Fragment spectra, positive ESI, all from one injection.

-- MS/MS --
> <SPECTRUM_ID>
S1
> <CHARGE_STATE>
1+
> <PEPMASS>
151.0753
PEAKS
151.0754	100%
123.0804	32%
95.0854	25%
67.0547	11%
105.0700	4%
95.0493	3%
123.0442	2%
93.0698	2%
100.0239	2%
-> Ion formula C9H11O2+; adduct and structure open. Observed at 4.3 min.
Annotated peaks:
- 151.0754 C9H11O2+ (precursor)
- 123.0804 C8H11O+ (loss of CO)
- 123.0442 C7H7O2+ (loss of C2H4)
- 105.0700 C8H9+ (loss of CH2O2)
- 95.0854 C7H11+ (loss of C2O2)
- 95.0493 C6H7O+ (loss of C3H4O)
- 93.0698 C7H9+ (loss of C2H2O2)
- 67.0547 C5H7+ (loss of C4H4O2)

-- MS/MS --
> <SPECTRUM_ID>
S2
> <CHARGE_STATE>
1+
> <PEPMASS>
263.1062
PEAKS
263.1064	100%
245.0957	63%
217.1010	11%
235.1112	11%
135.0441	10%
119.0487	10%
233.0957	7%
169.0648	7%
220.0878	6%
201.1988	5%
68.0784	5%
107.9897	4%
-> Ion formula C18H15O2+; adduct and structure open. Observed at 4.3 min.
Annotated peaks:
- 263.1064 C18H15O2+ (precursor)
- 245.0957 C18H13O+ (loss of H2O)
- 235.1112 C17H15O+ (loss of CO)
- 233.0957 C17H13O+ (loss of CH2O)
- 217.1010 C17H13+ (loss of CH2O2)
- 169.0648 C12H9O+ (loss of C6H6O)
- 135.0441 C8H7O2+
- 119.0487 C8H7O+

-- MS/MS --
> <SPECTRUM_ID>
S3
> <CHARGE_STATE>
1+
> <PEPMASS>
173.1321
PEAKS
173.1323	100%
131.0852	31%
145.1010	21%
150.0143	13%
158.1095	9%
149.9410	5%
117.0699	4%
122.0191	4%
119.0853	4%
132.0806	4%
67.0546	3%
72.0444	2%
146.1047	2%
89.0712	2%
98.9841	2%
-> Ion formula C13H17+; adduct and structure open. Observed at 4.5 min.
Candidates, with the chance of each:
- 1,4,4-trimethyl-2,3-dihydronaphthalen-1-ol, CC1(C)CCC(C)(O)c2ccccc21 as [M+H-H2O]+ (17%)
- 1,1,6-Trimethyl-1,2-dihydronaphthalene, Cc1ccc2c(c1)C=CCC2(C)C as [M+H]+ (6%)
- 2-(5,6,7,8-tetrahydronaphthalen-2-yl)propan-2-ol, CC(C)(O)c1ccc2c(c1)CCCC2 as [M+H-H2O]+ (5%)
- none of these (72%)
Annotated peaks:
- 173.1323 C13H17+ (precursor)
- 158.1095 C12H14+•
- 145.1010 C11H13+ (loss of C2H4)
- 131.0852 C10H11+ (loss of C3H6)
- 119.0853 C9H11+ (loss of C4H6)
- 117.0699 C9H9+ (loss of C4H8)
- 67.0546 C5H7+

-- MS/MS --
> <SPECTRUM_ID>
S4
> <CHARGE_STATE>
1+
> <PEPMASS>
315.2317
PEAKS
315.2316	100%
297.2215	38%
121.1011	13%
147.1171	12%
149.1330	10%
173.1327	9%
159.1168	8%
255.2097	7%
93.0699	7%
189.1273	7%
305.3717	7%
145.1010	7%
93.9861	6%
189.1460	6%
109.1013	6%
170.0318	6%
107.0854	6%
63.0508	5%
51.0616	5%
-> Ion formula C21H31O2+; adduct and structure open. Class: Steroids and steroid derivatives. Observed at 4.3 min.
Candidates, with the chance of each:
- Alfaxalone, CC(=O)C1CCC2C3CCC4CC(O)CCC4(C)C3C(=O)CC12C as [M+H-H2O]+ (44%)
- 16-Dehydropregnenolone, CC(=O)C1=CCC2C3CC=C4CC(O)CCC4(C)C3CCC12C as [M+H]+ (11%)
- 17alpha-hydroxypregnenolone, CC(=O)C1(O)CCC2C3CC=C4CC(O)CCC4(C)C3CCC21C as [M+H-H2O]+ (9%)
- CC(=O)C12OC1CC1C3CCC4CC(O)CCC4(C)C3CCC12C as [M+H-H2O]+ (6%)
- CC(=O)C1C(=O)CC2C3CC=C4CCCCC4(C)C3CCC12C as [M+H]+ (5%)
- none of these (25%)
Annotated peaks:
- 315.2316 C21H31O2+ (precursor)
- 297.2215 C21H29O+ (loss of H2O)
- 255.2097 C19H27+ (loss of C2H4O2)
- 189.1273 C13H17O+
- 173.1327 C13H17+
- 159.1168 C12H15+
- 149.1330 C11H17+
- 147.1171 C11H15+
- 145.1010 C11H13+
- 121.1011 C9H13+
- 109.1013 C8H13+
- 107.0854 C8H11+
- 93.0699 C7H9+

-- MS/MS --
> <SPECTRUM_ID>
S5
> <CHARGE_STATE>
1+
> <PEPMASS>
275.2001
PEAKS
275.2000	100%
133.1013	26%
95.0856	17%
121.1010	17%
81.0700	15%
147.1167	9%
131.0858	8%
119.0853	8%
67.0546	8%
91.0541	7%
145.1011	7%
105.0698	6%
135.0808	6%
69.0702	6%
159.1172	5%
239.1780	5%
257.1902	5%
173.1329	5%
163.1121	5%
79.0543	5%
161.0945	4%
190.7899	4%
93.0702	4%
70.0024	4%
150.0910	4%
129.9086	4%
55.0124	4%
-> Ion formula C18H27O2+; adduct and structure open. Observed at 4.3 min.
Annotated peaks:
- 275.2000 C18H27O2+ (precursor)
- 257.1902 C18H25O+ (loss of H2O)
- 173.1329 C13H17+
- 163.1121 C11H15O+
- 159.1172 C12H15+
- 147.1167 C11H15+
- 145.1011 C11H13+
- 135.0808 C9H11O+
- 133.1013 C10H13+
- 131.0858 C10H11+
- 121.1010 C9H13+
- 119.0853 C9H11+
- 105.0698 C8H9+
- 95.0856 C7H11+
- 93.0702 C7H9+
- 91.0541 C7H7+
- 81.0700 C6H9+
- 79.0543 C6H7+
- 69.0702 C5H9+
- 67.0546 C5H7+

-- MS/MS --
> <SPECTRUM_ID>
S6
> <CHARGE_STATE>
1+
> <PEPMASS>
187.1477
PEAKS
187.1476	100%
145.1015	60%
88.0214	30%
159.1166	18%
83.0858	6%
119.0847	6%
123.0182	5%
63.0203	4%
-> Ion formula C14H19+; adduct and structure open. Observed at 5.0 min.
Annotated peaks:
- 187.1476 C14H19+ (precursor)
- 159.1166 C12H15+ (loss of C2H4)
- 145.1015 C11H13+ (loss of C3H6)
- 119.0847 C9H11+ (loss of C5H8)
- 83.0858 C6H11+

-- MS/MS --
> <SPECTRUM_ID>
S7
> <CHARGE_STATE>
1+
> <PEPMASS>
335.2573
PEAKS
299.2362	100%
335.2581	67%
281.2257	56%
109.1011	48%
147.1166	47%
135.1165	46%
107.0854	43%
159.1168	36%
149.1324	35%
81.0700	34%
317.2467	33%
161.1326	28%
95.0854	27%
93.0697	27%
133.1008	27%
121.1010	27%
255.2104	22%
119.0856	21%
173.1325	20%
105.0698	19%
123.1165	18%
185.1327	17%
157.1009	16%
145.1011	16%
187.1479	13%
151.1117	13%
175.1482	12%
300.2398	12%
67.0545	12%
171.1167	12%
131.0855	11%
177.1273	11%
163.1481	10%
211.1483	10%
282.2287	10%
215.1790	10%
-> Formula C21H34O3, ion [M+H]+. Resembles 11-Keto-pregnanediol (CC(O)C1CCC2C3CCC4CC(O)CCC4(C)C3C(=O)CC12C) but not peak for peak; possibly an isomer. Observed at 4.9 min.
Annotated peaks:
- 335.2581 C21H35O3+ (precursor)
- 317.2467 C21H33O2+ (loss of H2O)
- 299.2362 C21H31O+ (loss of 2 H2O)
- 281.2257 C21H29+ (loss of 3 H2O)
- 255.2104 C19H27+ (loss of C2H8O3)
- 215.1790 C16H23+
- 187.1479 C14H19+
- 177.1273 C12H17O+
- 175.1482 C13H19+
- 173.1325 C13H17+
- 171.1167 C13H15+
- 161.1326 C12H17+
- 159.1168 C12H15+
- 157.1009 C12H13+
- 149.1324 C11H17+
- 147.1166 C11H15+
- 145.1011 C11H13+
- 135.1165 C10H15+
- 133.1008 C10H13+
- 131.0855 C10H11+
- 123.1165 C9H15+
- 121.1010 C9H13+
- 119.0856 C9H11+
- 109.1011 C8H13+
- 107.0854 C8H11+
- 105.0698 C8H9+
- 95.0854 C7H11+

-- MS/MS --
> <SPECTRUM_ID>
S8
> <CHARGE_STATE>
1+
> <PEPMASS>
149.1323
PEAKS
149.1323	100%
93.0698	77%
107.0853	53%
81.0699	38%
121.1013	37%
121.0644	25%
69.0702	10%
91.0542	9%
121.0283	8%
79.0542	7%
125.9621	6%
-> Ion formula C11H17+; adduct and structure open. Observed at 4.4 min.
Annotated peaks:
- 149.1323 C11H17+ (precursor)
- 121.1013 C9H13+ (loss of C2H4)
- 107.0853 C8H11+ (loss of C3H6)
- 93.0698 C7H9+ (loss of C4H8)
- 91.0542 C7H7+ (loss of C4H10)
- 81.0699 C6H9+ (loss of C5H8)
- 79.0542 C6H7+ (loss of C5H10)
- 69.0702 C5H9+ (loss of C6H8)

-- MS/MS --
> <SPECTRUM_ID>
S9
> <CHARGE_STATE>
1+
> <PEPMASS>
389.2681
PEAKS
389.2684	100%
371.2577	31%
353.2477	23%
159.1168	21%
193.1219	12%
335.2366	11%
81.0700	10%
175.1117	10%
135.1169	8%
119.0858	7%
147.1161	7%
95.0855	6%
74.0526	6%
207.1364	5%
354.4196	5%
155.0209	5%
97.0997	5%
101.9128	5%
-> Ion formula C24H37O4+; adduct and structure open. Class: Steroids and steroid derivatives. Observed at 4.9 min.
Annotated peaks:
- 389.2684 C24H37O4+ (precursor)
- 371.2577 C24H35O3+ (loss of H2O)
- 353.2477 C24H33O2+ (loss of 2 H2O)
- 335.2366 C24H31O+ (loss of 3 H2O)
- 193.1219 C12H17O2+
- 175.1117 C12H15O+
- 159.1168 C12H15+
- 147.1161 C11H15+
- 135.1169 C10H15+
- 119.0858 C9H11+
- 95.0855 C7H11+
- 81.0700 C6H9+

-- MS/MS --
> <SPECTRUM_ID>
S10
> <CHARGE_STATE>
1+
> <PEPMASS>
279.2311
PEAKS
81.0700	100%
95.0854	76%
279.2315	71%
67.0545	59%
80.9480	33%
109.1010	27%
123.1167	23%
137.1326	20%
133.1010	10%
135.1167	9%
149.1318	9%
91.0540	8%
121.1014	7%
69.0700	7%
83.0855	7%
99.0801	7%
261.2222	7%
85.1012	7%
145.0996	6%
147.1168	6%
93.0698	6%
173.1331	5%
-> Ion formula C18H31O2+; adduct and structure open. Observed at 4.6 min.
Annotated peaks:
- 279.2315 C18H31O2+ (precursor)
- 261.2222 C18H29O+ (loss of H2O)
- 149.1318 C11H17+
- 147.1168 C11H15+
- 137.1326 C10H17+
- 135.1167 C10H15+
- 133.1010 C10H13+
- 123.1167 C9H15+
- 121.1014 C9H13+
- 109.1010 C8H13+
- 99.0801 C6H11O+
- 95.0854 C7H11+
- 93.0698 C7H9+
- 91.0540 C7H7+
- 85.1012 C6H13+
- 83.0855 C6H11+
- 81.0700 C6H9+
- 69.0700 C5H9+
- 67.0545 C5H7+

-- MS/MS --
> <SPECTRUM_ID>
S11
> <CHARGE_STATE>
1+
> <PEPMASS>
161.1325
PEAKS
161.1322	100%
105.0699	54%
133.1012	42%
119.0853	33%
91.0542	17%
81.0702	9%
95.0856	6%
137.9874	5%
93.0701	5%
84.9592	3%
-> Ion formula C12H17+; adduct and structure open. Observed at 4.6 min.
Annotated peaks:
- 161.1322 C12H17+ (precursor)
- 133.1012 C10H13+ (loss of C2H4)
- 119.0853 C9H11+ (loss of C3H6)
- 105.0699 C8H9+ (loss of C4H8)
- 95.0856 C7H11+ (loss of C5H6)
- 93.0701 C7H9+ (loss of C5H8)
- 91.0542 C7H7+ (loss of C5H10)
- 81.0702 C6H9+ (loss of C6H8)

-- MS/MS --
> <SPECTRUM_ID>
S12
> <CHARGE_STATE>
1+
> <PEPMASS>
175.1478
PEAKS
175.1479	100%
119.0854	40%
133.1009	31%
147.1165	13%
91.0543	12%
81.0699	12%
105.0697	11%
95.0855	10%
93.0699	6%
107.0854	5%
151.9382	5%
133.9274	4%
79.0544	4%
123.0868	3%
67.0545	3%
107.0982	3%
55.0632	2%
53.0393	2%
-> Ion formula C13H19+; adduct and structure open. Observed at 4.7 min.
Candidates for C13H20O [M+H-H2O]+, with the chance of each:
- 2,5,5-trimethyl-1,3,6,7-tetrahydronaphthalen-2-ol, CC1(O)CC=C2C(=CCCC2(C)C)C1 (12%)
- CC1=CC2=CC(O)CC(C)(C)C2CC1 (in silico) (3%)
- none of these (85%)
Annotated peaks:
- 175.1479 C13H19+ (precursor)
- 147.1165 C11H15+ (loss of C2H4)
- 133.1009 C10H13+ (loss of C3H6)
- 119.0854 C9H11+ (loss of C4H8)
- 107.0854 C8H11+ (loss of C5H8)
- 105.0697 C8H9+ (loss of C5H10)
- 95.0855 C7H11+ (loss of C6H8)
- 93.0699 C7H9+ (loss of C6H10)
- 91.0543 C7H7+ (loss of C6H12)
- 81.0699 C6H9+ (loss of C7H10)
- 79.0544 C6H7+ (loss of C7H12)
- 67.0545 C5H7+
- 53.0393 C4H5+

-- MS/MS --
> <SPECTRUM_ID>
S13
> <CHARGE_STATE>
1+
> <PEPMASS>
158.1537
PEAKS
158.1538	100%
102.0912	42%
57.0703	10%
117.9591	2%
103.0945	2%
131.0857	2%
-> Ion C9H20NO+, likely [M+H]+ of C9H19NO; structure open. Observed at 4.6 min.
Annotated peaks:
- 158.1538 C9H20NO+ (precursor)
- 102.0912 C5H12NO+ (loss of C4H8)
- 57.0703 C4H9+

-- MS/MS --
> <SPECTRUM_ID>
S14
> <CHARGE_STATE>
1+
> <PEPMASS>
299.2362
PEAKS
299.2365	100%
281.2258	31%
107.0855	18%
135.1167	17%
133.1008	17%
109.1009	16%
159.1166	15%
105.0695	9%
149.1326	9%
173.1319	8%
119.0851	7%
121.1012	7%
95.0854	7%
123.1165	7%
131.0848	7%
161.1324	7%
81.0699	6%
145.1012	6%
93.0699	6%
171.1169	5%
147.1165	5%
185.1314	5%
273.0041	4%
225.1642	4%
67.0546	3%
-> Ion formula C21H31O+; adduct and structure open. Observed at 4.9 min.
Annotated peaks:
- 299.2365 C21H31O+ (precursor)
- 281.2258 C21H29+ (loss of H2O)
- 225.1642 C17H21+ (loss of C4H10O)
- 185.1314 C14H17+
- 173.1319 C13H17+
- 171.1169 C13H15+
- 161.1324 C12H17+
- 159.1166 C12H15+
- 149.1326 C11H17+
- 147.1165 C11H15+
- 145.1012 C11H13+
- 135.1167 C10H15+
- 133.1008 C10H13+
- 131.0848 C10H11+
- 123.1165 C9H15+
- 121.1012 C9H13+
- 119.0851 C9H11+
- 109.1009 C8H13+
- 107.0855 C8H11+
- 105.0695 C8H9+
- 95.0854 C7H11+
- 93.0699 C7H9+
- 81.0699 C6H9+
- 67.0546 C5H7+

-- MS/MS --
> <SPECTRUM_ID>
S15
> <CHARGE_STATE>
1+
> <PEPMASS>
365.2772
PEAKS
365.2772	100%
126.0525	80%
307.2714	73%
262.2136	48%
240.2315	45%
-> [M+Na]+ of C19H38N2O3: Lauramidopropyl betaine, CCCCCCCCCCCC(=O)NCCC[N+](C)(C)CC(=O)[O-], or an isomer much like it. Class: Carboxylic acids and derivatives. Observed at 4.9 min.
Candidates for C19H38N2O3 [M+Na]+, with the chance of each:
- Lauramidopropyl betaine, CCCCCCCCCCCC(=O)NCCC[N+](C)(C)CC(=O)[O-] (94%)
- none of these (6%)
Annotated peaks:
- 365.2772 C19H38N2NaO3+ (precursor)
- 307.2714 C17H36N2NaO+ (loss of C2H2O2)
- 262.2136 C15H29NNaO+
- 240.2315 C15H30NO+
- 126.0525 C4H9NNaO2+

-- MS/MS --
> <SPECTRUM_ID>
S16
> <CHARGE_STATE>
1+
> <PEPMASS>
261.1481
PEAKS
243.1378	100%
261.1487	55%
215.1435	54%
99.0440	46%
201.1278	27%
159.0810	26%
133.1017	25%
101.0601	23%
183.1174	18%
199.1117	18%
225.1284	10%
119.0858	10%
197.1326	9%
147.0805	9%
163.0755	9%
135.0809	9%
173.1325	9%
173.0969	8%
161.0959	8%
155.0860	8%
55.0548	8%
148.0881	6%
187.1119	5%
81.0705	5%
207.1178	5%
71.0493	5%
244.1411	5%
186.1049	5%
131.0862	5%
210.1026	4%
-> Ion formula C16H21O3+; adduct and structure open. Observed at 4.3 min.
Annotated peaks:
- 261.1487 C16H21O3+ (precursor)
- 243.1378 C16H19O2+ (loss of H2O)
- 215.1435 C15H19O+ (loss of CH2O2)
- 201.1278 C14H17O+ (loss of C2H4O2)
- 199.1117 C14H15O+ (loss of C2H6O2)
- 197.1326 C15H17+ (loss of CH2O2 + H2O)
- 187.1119 C13H15O+ (loss of C3H6O2)
- 183.1174 C14H15+ (loss of C2H6O3)
- 173.1325 C13H17+ (loss of C3H4O3)
- 173.0969 C12H13O+ (loss of C4H8O2)
- 163.0755 C10H11O2+ (loss of C6H10O)
- 161.0959 C11H13O+
- 159.0810 C11H11O+
- 155.0860 C12H11+
- 147.0805 C10H11O+
- 135.0809 C9H11O+
- 133.1017 C10H13+
- 131.0862 C10H11+
- 119.0858 C9H11+
- 101.0601 C5H9O2+
- 99.0440 C5H7O2+
- 81.0705 C6H9+
- 71.0493 C4H7O+
- 55.0548 C4H7+

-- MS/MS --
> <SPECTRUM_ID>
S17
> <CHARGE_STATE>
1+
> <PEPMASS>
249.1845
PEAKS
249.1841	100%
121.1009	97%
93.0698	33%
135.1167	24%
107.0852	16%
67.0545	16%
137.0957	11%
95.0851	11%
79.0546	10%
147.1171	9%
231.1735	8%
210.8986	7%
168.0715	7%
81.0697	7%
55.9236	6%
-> Ion formula C16H25O2+; adduct and structure open. Observed at 4.4 min.
Annotated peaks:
- 249.1841 C16H25O2+ (precursor)
- 231.1735 C16H23O+ (loss of H2O)
- 147.1171 C11H15+
- 137.0957 C9H13O+
- 135.1167 C10H15+
- 121.1009 C9H13+
- 107.0852 C8H11+
- 95.0851 C7H11+
- 93.0698 C7H9+
- 81.0697 C6H9+
- 79.0546 C6H7+
- 67.0545 C5H7+

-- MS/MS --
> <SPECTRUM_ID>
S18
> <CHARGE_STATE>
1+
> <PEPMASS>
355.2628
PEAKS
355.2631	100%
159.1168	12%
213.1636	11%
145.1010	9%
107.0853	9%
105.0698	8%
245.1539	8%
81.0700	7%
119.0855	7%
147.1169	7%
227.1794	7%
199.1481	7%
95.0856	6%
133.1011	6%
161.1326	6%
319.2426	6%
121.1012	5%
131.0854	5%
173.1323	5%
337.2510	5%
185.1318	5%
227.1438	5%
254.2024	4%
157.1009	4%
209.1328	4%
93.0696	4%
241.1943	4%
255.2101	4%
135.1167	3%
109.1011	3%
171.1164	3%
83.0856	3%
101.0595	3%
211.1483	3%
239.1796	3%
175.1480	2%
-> Ion formula C24H35O2+; adduct and structure open. Observed at 5.0 min.
Annotated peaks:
- 355.2631 C24H35O2+ (precursor)
- 337.2510 C24H33O+ (loss of H2O)
- 319.2426 C24H31+ (loss of 2 H2O)
- 255.2101 C19H27+
- 254.2024 C19H26+•
- 245.1539 C16H21O2+
- 241.1943 C18H25+
- 239.1796 C18H23+
- 227.1794 C17H23+
- 227.1438 C16H19O+
- 213.1636 C16H21+
- 211.1483 C16H19+
- 209.1328 C16H17+
- 199.1481 C15H19+
- 185.1318 C14H17+
- 175.1480 C13H19+
- 173.1323 C13H17+
- 171.1164 C13H15+
- 161.1326 C12H17+
- 159.1168 C12H15+
- 157.1009 C12H13+
- 147.1169 C11H15+
- 145.1010 C11H13+
- 135.1167 C10H15+
- 133.1011 C10H13+
- 131.0854 C10H11+
- 121.1012 C9H13+
- 119.0855 C9H11+
- 109.1011 C8H13+
- 107.0853 C8H11+
- 105.0698 C8H9+
- 101.0595 C5H9O2+
- 95.0856 C7H11+
- 93.0696 C7H9+
- 83.0856 C6H11+
- 81.0700 C6H9+

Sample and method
Source: Rattus
Instrument: Q Exactive
Preparation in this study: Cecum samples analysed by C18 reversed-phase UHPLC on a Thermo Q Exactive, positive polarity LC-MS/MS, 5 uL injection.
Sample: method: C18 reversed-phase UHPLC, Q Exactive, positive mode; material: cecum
Dataset: SEED - Rat Cecum
